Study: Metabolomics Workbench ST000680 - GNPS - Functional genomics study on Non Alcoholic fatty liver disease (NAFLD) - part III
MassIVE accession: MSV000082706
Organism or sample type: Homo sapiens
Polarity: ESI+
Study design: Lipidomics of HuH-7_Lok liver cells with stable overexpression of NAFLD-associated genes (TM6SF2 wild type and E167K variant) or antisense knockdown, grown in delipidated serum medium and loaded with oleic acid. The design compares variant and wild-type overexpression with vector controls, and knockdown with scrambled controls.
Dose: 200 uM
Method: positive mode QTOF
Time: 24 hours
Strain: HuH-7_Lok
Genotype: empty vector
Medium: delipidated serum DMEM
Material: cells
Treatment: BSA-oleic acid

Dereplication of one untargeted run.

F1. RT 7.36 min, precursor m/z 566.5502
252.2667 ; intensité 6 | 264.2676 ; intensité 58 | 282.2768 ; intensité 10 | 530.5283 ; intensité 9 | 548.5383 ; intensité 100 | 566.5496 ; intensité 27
Fragments are those of a ceramide. Mass fits Cer 18:1;O2/18:0, C36H71NO3, as [M+H]+.
Annotated peaks: 566.5496 = precursor | 548.5383 = C36H70NO2+ (loss of H2O) | 530.5283 = C36H68NO+ (loss of 2 H2O) | 264.2676 = C18H34N+

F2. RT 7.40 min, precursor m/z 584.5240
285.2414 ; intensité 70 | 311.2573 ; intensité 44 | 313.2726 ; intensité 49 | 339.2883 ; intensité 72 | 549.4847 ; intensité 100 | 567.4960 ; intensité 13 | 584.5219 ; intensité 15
Lipid: DG 32:1 (C35H66O5, [M+NH4]+).
Annotated peaks: 584.5219 = precursor | 567.4960 = C35H67O5+ (loss of NH3) | 549.4847 = C35H65O4+ (loss of H2O + NH3) | 339.2883 = C21H39O3+ | 313.2726 = C19H37O3+ | 311.2573 = C19H35O3+ | 285.2414 = C17H33O3+

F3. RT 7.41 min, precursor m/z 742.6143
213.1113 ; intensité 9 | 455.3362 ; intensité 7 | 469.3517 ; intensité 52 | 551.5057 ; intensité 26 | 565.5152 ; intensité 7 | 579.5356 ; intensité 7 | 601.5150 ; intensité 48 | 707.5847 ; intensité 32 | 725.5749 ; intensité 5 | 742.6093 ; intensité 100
Not annotated.
